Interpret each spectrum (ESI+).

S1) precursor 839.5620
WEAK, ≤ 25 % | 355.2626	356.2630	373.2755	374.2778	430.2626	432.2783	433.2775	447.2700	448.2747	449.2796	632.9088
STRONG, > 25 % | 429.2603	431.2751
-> Composition C48H80NaO10+; not identified further. RT = 313 s.
Annotated peaks: 373.2755 C24H37O3+

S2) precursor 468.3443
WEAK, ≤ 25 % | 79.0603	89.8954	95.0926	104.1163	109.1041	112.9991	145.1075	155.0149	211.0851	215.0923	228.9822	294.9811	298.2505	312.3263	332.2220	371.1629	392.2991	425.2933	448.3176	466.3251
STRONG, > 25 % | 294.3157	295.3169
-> Composition C23H51NO6P+; not identified further. RT = 457 s.
Annotated peaks: 312.3263 C20H42NO+ | 294.3157 C20H40N+ | 112.9991 CH6O4P+

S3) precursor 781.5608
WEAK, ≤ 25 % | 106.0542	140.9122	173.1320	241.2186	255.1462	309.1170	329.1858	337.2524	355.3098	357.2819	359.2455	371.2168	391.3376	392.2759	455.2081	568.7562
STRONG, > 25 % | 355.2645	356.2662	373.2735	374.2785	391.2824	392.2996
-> Composition C48H77O8+; not identified further. Likely class: Steroids and steroid derivatives. RT = 360 s.
Annotated peaks: 455.2081 C26H31O7+ | 391.3376 C29H43+ | 391.2824 C24H39O4+ | 373.2735 C24H37O3+ | 355.2645 C24H35O2+ | 337.2524 C24H33O+ | 173.1320 C13H17+

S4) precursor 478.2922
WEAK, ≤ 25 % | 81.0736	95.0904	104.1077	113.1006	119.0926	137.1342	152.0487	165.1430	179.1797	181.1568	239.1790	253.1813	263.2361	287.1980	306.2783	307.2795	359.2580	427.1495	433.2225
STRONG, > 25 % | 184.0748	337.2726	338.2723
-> Composition C23H45NO7P+; not identified further. RT = 387 s.
Annotated peaks: 337.2726 C21H37O3+ | 306.2783 C20H36NO+ | 263.2361 C18H31O+ | 253.1813 C15H25O3+ | 239.1790 C18H23+ | 184.0748 C12H10NO+ | 179.1797 C13H23+ | 152.0487 C11H6N+ | 104.1077 C5H14NO+

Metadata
Organism: Mus musculus
Instrument: maXis
Preparation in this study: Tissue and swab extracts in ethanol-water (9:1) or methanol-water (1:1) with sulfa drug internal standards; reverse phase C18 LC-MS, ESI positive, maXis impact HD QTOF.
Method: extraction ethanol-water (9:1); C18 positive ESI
Genotype: specific pathogen free
Extract: ethanol-water (9:1)
Sex: female
Health: healthy
Study: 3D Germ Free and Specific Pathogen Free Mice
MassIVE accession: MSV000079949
